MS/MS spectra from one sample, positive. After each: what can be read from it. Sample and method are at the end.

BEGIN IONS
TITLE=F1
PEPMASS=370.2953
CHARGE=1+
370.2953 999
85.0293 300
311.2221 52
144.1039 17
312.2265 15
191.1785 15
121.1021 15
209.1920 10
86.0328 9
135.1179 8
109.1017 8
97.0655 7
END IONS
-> CAR 14:1, C21H39NO4, [M+H]+; acylcarnitine by its class-specific fragments. The chain is known only by its carbons and double bonds. It comes off at 7.6 min.
Fragment ions: 85.0293: C4H5O2+; 121.1021: C9H13+; 311.2221: C18H31O4+; 370.2953: C21H40NO4+ precursor

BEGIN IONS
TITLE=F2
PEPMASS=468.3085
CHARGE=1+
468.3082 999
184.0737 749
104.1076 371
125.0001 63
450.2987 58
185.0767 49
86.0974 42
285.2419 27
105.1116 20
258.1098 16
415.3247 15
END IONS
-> Fragments are those of a lysophosphatidylcholine. Mass fits LPC 14:0, C22H46NO7P, as [M+H]+. It comes off at 7.6 min.
Fragment ions: 86.0974: C5H12N+; 104.1076: C5H14NO+; 125.0001: C2H6O4P+; 184.0737: C5H15NO4P+; 450.2987: C22H45NO6P+; 468.3082: C22H47NO7P+ precursor

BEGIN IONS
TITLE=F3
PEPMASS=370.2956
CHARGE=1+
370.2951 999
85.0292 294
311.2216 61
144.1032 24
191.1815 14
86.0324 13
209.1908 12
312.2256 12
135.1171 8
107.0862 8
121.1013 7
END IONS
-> Lipid: CAR 14:1 (C21H39NO4, [M+H]+). The chain is known only by its carbons and double bonds. It comes off at 7.6 min.
Fragment ions: 85.0292: C4H5O2+; 144.1032: C7H14NO2+; 311.2216: C18H31O4+; 370.2951: C21H40NO4+ precursor

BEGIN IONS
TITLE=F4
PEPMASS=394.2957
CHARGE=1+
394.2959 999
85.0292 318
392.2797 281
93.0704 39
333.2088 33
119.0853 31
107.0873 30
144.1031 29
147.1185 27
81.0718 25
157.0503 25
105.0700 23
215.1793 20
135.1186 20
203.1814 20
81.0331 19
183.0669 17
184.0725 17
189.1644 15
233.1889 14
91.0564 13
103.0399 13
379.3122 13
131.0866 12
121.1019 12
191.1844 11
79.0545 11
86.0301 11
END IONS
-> Ion formula C23H40NO4+; adduct and structure open. Likely class: Fatty Acyls. It comes off at 7.6 min.
Fragment ions: 81.0331: C5H5O+; 85.0292: C4H5O2+; 93.0704: C7H9+; 103.0399: C4H7O3+; 105.0700: C8H9+; 119.0853: C9H11+; 144.1031: C7H14NO2+; 147.1185: C11H15+; 157.0503: C7H9O4+; 183.0669: C9H11O4+; 189.1644: C14H21+; 203.1814: C15H23+; 394.2959: C23H40NO4+ precursor

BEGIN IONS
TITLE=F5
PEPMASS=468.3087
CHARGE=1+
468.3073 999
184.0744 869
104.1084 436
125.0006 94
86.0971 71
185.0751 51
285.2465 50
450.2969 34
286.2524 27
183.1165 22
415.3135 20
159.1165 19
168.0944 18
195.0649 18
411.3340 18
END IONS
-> [M+H]+ of LPC 14:0, C22H46NO7P (rule-based lipid annotation). The spectrum gives chain length, not branching or attachment site. It comes off at 7.6 min.
Fragment ions: 86.0971: C5H12N+; 104.1084: C5H14NO+; 125.0006: C2H6O4P+; 184.0744: C5H15NO4P+; 468.3073: C22H47NO7P+ precursor

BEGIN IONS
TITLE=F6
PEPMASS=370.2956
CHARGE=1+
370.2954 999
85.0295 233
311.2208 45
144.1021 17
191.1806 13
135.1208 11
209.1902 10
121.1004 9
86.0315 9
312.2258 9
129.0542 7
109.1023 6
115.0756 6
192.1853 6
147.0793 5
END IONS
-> Lipid: CAR 14:1 (C21H39NO4, [M+H]+). Double-bond position and branching are not determined. It comes off at 7.6 min.
Fragment ions: 85.0295: C4H5O2+; 144.1021: C7H14NO2+; 191.1806: C14H23+; 209.1902: C14H25O+; 370.2954: C21H40NO4+ precursor

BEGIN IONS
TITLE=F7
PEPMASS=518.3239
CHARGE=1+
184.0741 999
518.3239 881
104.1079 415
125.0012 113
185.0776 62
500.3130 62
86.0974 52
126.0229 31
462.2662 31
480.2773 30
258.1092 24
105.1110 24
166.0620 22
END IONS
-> Fragments are those of a lysophosphatidylcholine. Mass fits LPC 18:3, C26H48NO7P, as [M+H]+. The chain is known only by its carbons and double bonds. It comes off at 7.7 min.
Fragment ions: 86.0974: C5H12N+; 104.1079: C5H14NO+; 125.0012: C2H6O4P+; 184.0741: C5H15NO4P+; 518.3239: C26H49NO7P+ precursor

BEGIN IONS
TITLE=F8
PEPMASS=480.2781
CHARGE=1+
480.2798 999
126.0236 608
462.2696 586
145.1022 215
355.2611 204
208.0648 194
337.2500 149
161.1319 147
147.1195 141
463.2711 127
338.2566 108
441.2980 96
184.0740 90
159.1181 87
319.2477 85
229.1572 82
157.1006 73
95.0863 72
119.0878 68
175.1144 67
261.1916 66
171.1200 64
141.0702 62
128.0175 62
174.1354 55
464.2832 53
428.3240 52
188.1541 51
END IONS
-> Ion formula C26H42NO5S+; adduct and structure open. Likely class: Steroids and steroid derivatives. It comes off at 7.7 min.
Fragment ions: 95.0863: C7H11+; 126.0236: C2H8NO3S+; 128.0175: C5H6NOS+; 141.0702: C11H9+; 145.1022: C11H13+; 159.1181: C12H15+; 184.0740: C9H12O4+•; 208.0648: C7H14NO4S+; 319.2477: C21H35S+; 462.2696: C26H40NO4S+; 480.2798: C26H42NO5S+ precursor

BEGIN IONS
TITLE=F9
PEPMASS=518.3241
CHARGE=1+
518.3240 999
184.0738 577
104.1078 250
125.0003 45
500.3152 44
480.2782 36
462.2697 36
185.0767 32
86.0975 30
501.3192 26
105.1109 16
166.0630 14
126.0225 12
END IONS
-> Lipid: LPC 18:3 (C26H48NO7P, [M+H]+). The chain is known only by its carbons and double bonds. It comes off at 7.7 min.
Fragment ions: 86.0975: C5H12N+; 104.1078: C5H14NO+; 125.0003: C2H6O4P+; 184.0738: C5H15NO4P+; 500.3152: C26H47NO6P+; 518.3240: C26H49NO7P+ precursor

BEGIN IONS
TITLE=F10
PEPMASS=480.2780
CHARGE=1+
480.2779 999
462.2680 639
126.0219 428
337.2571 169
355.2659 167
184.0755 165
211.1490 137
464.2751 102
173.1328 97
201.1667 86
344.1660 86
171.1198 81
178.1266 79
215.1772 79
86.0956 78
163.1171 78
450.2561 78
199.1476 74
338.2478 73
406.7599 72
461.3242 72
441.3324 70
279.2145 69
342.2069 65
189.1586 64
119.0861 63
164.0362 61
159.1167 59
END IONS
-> Ion formula C26H42NO5S+; adduct and structure open. Likely class: Steroids and steroid derivatives. It comes off at 7.7 min.
Fragment ions: 119.0861: C9H11+; 126.0219: C2H8NO3S+; 159.1167: C12H15+; 173.1328: C13H17+; 178.1266: C8H20NOS+; 211.1490: C16H19+; 279.2145: C18H31S+; 337.2571: C21H37OS+; 338.2478: C23H32NO+; 342.2069: C21H28NO3+; 344.1660: C17H28O5S+•; 355.2659: C24H35O2+; 462.2680: C26H40NO4S+; 480.2779: C26H42NO5S+ precursor

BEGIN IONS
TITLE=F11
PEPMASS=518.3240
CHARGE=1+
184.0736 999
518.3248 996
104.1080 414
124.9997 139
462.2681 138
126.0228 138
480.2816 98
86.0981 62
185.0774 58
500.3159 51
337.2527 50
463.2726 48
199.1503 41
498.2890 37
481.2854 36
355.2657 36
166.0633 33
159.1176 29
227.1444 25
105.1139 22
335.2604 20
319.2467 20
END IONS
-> LPC 18:3, C26H48NO7P, [M+H]+; lysophosphatidylcholine by its class-specific fragments. It comes off at 7.8 min.
Fragment ions: 104.1080: C5H14NO+; 124.9997: C2H6O4P+; 184.0736: C5H15NO4P+; 500.3159: C26H47NO6P+; 518.3248: C26H49NO7P+ precursor

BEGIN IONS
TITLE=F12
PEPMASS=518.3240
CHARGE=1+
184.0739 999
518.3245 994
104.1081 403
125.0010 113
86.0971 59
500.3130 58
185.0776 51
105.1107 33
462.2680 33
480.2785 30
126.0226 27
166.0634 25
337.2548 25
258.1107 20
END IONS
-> Lipid: LPC 18:3 (C26H48NO7P, [M+H]+). The chain is known only by its carbons and double bonds. It comes off at 7.8 min.
Fragment ions: 86.0971: C5H12N+; 104.1081: C5H14NO+; 125.0010: C2H6O4P+; 184.0739: C5H15NO4P+; 518.3245: C26H49NO7P+ precursor

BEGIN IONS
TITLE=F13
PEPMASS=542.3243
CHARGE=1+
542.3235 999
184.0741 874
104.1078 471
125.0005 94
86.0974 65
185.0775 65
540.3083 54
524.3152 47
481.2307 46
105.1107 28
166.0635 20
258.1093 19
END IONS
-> Fragments are those of a lysophosphatidylcholine. Mass fits LPC 20:5, C28H48NO7P, as [M+H]+. Double-bond position and branching are not determined. It comes off at 7.8 min.
Fragment ions: 86.0974: C5H12N+; 104.1078: C5H14NO+; 125.0005: C2H6O4P+; 184.0741: C5H15NO4P+; 524.3152: C28H47NO6P+; 542.3235: C28H49NO7P+ precursor

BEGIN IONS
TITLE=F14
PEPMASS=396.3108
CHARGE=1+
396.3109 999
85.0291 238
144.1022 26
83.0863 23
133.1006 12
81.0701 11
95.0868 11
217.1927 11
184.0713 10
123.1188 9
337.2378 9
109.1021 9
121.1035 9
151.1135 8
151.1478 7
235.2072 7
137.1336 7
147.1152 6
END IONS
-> Fragments are those of a acylcarnitine. Mass fits CAR 16:2, C23H41NO4, as [M+H]+. The chain is known only by its carbons and double bonds. It comes off at 7.9 min.
Fragment ions: 81.0701: C6H9+; 83.0863: C6H11+; 85.0291: C4H5O2+; 95.0868: C7H11+; 144.1022: C7H14NO2+; 396.3109: C23H42NO4+ precursor

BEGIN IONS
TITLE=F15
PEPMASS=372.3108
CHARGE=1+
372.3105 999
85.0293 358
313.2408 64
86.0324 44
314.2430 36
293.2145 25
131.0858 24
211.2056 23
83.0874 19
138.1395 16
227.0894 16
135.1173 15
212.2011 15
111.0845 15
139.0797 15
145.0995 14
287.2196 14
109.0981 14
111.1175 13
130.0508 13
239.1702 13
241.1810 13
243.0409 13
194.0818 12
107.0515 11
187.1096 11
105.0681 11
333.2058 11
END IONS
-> Ion formula C21H42NO4+; adduct and structure open. Likely class: Fatty Acyls. It comes off at 8.1 min.
Fragment ions: 85.0293: C4H5O2+; 131.0858: C10H11+; 135.1173: C10H15+; 212.2011: C13H26NO+; 372.3105: C21H42NO4+ precursor

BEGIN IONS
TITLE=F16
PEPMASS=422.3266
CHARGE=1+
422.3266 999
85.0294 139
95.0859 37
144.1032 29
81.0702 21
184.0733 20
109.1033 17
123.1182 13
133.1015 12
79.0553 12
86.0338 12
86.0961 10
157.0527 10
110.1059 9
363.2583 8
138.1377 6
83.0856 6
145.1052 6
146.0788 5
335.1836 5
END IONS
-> Ion formula C25H44NO4+; adduct and structure open. Likely class: Fatty Acyls. It comes off at 8.2 min.
Fragment ions: 79.0553: C6H7+; 81.0702: C6H9+; 83.0856: C6H11+; 85.0294: C4H5O2+; 86.0961: C5H12N+; 95.0859: C7H11+; 123.1182: C9H15+; 133.1015: C10H13+; 144.1032: C7H14NO2+; 184.0733: C9H12O4+•; 422.3266: C25H44NO4+ precursor

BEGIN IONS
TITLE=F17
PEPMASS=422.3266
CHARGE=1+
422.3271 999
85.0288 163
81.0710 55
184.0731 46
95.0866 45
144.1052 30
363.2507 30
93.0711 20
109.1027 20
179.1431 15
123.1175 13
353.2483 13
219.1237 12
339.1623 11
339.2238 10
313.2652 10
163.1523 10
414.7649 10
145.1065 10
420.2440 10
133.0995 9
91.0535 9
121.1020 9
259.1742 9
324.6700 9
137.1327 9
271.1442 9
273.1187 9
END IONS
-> Ion formula C25H44NO4+; adduct and structure open. Likely class: Fatty Acyls. It comes off at 8.2 min.
Fragment ions: 81.0710: C6H9+; 85.0288: C4H5O2+; 93.0711: C7H9+; 95.0866: C7H11+; 109.1027: C8H13+; 121.1020: C9H13+; 123.1175: C9H15+; 137.1327: C10H17+; 179.1431: C12H19O+; 184.0731: C9H12O4+•; 422.3271: C25H44NO4+ precursor

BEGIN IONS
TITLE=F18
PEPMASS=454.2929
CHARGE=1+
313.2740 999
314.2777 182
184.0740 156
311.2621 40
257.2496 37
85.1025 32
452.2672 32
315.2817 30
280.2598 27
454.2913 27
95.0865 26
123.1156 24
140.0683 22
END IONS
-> Ion formula C21H45NO7P+; adduct and structure open. Likely class: Glycerophospholipids. It comes off at 8.2 min.
Fragment ions: 184.0740: C5H15NO4P+; 313.2740: C19H37O3+; 454.2913: C21H45NO7P+ precursor

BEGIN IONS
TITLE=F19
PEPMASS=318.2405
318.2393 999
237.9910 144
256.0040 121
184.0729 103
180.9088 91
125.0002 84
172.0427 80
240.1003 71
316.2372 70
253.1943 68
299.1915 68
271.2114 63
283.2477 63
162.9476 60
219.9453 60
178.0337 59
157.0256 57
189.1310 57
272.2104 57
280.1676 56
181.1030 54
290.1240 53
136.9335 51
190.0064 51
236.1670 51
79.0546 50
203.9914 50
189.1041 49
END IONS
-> Unknown. It comes off at 8.2 min.

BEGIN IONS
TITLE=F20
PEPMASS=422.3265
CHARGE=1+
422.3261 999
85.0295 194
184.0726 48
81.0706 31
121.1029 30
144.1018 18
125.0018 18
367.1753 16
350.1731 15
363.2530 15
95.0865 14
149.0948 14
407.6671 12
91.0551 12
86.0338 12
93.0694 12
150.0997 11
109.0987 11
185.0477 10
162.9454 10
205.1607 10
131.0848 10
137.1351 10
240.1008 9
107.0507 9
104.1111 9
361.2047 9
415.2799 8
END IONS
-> acylcarnitine; CAR 18:3; C25H43NO4; [M+H]+. Double-bond position and branching are not determined. It comes off at 8.2 min.
Fragment ions: 81.0706: C6H9+; 85.0295: C4H5O2+; 91.0551: C7H7+; 93.0694: C7H9+; 95.0865: C7H11+; 107.0507: C7H7O+; 144.1018: C7H14NO2+; 205.1607: C14H21O+; 363.2530: C22H35O4+; 422.3261: C25H44NO4+ precursor

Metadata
Source: Mus musculus
Mass spectrometer: maXis 4G
Preparation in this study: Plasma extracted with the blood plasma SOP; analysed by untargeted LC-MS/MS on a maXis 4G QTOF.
Sample: group: germ-free mouse
Study: Nobel twin study blood plasma
